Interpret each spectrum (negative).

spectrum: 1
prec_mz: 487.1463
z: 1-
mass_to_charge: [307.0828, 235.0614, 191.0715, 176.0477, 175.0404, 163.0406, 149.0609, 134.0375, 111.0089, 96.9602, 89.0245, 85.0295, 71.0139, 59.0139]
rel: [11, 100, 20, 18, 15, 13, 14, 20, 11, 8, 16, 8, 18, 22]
annotation: ["C15H15O7-", "C12H11O5-", "C11H11O3-", "C10H8O3-•", "C10H7O3-", "C9H7O3-", "C9H9O2-", "C8H6O2-•", "C5H3O3-", null, "C3H5O3-", "C4H5O2-", "C3H3O2-", "C2H3O2-"]
-> C21H27O13-; most likely C21H28O13 as [M-H]-. No structure assigned. Collision energy 27.5.

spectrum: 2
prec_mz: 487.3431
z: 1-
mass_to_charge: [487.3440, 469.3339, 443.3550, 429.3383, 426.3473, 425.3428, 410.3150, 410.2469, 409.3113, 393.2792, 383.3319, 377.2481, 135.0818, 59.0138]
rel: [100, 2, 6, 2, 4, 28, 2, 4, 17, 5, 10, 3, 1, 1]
annotation: ["precursor", "C30H45O4- (loss of H2O)", "C29H47O3- (loss of CO2)", "C28H45O3- (loss of C2H2O2)", null, "C29H45O2- (loss of CH2O3)", null, null, "C28H41O2- (loss of C2H6O3)", null, "C27H43O-", null, "C9H11O-", null]
-> C30H47O5-; most likely C30H48O5 as [M-H]-. No structure assigned. Collision energy 27.5.

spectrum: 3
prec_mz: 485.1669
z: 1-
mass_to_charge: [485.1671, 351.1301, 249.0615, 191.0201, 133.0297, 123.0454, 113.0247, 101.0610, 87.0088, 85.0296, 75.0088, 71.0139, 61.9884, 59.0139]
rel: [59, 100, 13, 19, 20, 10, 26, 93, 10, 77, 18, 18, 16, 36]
annotation: ["precursor", "C14H23O10-", "C9H13O8-", "C6H7O7-", "C8H5O2-", "C7H7O2-", "C5H5O3-", "C5H9O2-", "C3H3O3-", "C4H5O2-", "C2H3O3-", "C3H3O2-", null, "C2H3O2-"]
-> Ion formula C22H29O12-; adduct and structure open. Collision energy 27.5.

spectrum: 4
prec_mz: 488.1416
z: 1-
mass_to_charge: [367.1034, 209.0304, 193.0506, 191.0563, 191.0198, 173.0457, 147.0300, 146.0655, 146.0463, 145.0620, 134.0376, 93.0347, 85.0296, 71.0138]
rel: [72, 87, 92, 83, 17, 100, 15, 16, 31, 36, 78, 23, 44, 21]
annotation: ["C17H19O9-", "C6H9O8-", "C10H9O4-", "C7H11O6-", "C6H7O7-", "C7H9O5-", "C5H7O5-", null, "C5H8NO4-", null, "C8H6O2-•", "C6H5O-", "C4H5O2-", "C3H3O2-"]
-> The ion is best explained as C20H26NO13-. Collision energy 27.5.

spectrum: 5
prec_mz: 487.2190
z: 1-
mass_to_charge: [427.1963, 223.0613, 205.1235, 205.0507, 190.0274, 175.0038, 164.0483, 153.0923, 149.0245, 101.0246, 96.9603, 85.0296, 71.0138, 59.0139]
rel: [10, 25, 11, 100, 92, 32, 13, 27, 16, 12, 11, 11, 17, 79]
annotation: [null, "C11H11O5-", "C13H17O2-", "C11H9O4-", "C10H6O4-•", null, "C9H8O3-•", "C9H13O2-", "C8H5O3-", "C4H5O3-", null, "C4H5O2-", "C3H3O2-", "C2H3O2-"]
-> Ion formula probably C23H35O11-. Collision energy 27.5.

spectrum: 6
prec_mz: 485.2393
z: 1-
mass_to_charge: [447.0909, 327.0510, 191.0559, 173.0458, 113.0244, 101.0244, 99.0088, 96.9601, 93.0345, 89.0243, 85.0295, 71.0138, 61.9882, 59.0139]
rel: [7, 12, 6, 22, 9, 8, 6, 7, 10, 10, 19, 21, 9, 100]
annotation: [null, null, "C7H11O6-", "C7H9O5-", "C5H5O3-", "C4H5O3-", "C4H3O3-", null, "C6H5O-", "C3H5O3-", "C4H5O2-", "C3H3O2-", null, "C2H3O2-"]
-> Ion formula C24H37O10-; adduct and structure open. Collision energy 27.5.

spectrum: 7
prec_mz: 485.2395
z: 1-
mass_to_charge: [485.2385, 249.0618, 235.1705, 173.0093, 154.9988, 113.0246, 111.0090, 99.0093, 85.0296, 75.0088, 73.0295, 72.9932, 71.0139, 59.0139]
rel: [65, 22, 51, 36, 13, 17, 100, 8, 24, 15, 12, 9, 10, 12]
annotation: ["precursor", "C9H13O8-", "C15H23O2-", "C6H5O6-", null, "C5H5O3-", "C5H3O3-", "C4H3O3-", "C4H5O2-", "C2H3O3-", "C3H5O2-", "C2HO3-", "C3H3O2-", "C2H3O2-"]
-> Ion formula C24H37O10-; adduct and structure open. Collision energy 27.5.

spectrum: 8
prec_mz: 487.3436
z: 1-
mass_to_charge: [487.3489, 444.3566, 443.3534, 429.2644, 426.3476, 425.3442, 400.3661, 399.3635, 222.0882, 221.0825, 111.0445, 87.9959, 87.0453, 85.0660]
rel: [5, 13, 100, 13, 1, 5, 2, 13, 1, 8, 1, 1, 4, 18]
annotation: ["precursor", null, "C29H47O3- (loss of CO2)", "C26H37O5- (loss of C4H10)", null, "C29H45O2- (loss of CH2O3)", null, "C28H47O- (loss of C2O4)", null, "C12H13O4-", null, null, null, "C5H9O-"]
-> C30H47O5-; most likely C30H48O5 as [M-H]-. No structure assigned. Collision energy 27.5.

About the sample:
Study organism: Phyllostachys edulis
Acquired on: Q Exactive
Data set: Reference metabolome of Phyllostachys edulis, several tissues, redundant spectra removed
